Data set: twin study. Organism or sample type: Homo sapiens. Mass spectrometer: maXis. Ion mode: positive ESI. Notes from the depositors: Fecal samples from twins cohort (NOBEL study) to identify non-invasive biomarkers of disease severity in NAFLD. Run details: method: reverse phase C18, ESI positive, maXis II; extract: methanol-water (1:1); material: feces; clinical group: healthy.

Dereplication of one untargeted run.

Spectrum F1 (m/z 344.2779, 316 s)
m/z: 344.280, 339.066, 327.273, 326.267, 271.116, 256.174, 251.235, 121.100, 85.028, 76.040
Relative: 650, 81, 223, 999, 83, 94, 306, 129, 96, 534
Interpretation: Ion formula C19H38NO4+; adduct and structure open. Confidence 0.99.
Fragment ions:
- m/z 344.280 C19H38NO4+ (precursor)
- m/z 326.267 C19H36NO3+
- m/z 251.235 C17H31O+
- m/z 121.100 C9H13+
- m/z 85.028 C4H5O2+
- m/z 76.040 C2H6NO2+

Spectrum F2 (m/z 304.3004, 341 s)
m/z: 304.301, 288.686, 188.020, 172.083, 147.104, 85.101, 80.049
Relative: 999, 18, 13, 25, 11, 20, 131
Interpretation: Ion formula C21H38N+; adduct and structure open. Class: Pyridines and derivatives. Confidence 0.99.
Fragment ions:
- m/z 304.301 C21H38N+ (precursor)
- m/z 85.101 C6H13+
- m/z 80.049 C5H6N+

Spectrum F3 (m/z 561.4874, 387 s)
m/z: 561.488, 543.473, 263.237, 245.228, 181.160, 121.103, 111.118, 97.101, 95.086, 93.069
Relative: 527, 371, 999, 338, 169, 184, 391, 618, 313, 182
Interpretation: Ion formula C36H65O4+; adduct and structure open. Confidence 1.00.
Fragment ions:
- m/z 561.488 C36H65O4+ (precursor)
- m/z 543.473 C36H63O3+
- m/z 263.237 C18H31O+
- m/z 97.101 C7H13+
- m/z 95.086 C7H11+
- m/z 93.069 C7H9+

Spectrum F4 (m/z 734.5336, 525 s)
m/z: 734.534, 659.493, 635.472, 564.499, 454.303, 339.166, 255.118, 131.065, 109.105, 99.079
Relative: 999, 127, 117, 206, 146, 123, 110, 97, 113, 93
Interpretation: Ion C44H73NNaO6+, likely [M+Na]+ of C44H73NO6; structure open. Class: Steroids and steroid derivatives. This ion alone may not settle the call. Confidence 0.91.
Fragment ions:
- m/z 734.534 C44H73NNaO6+ (precursor)
- m/z 564.499 C35H66NO4+
- m/z 339.166 C17H25NO6+•
- m/z 255.118 C11H20NaO5+
- m/z 99.079 C6H11O+
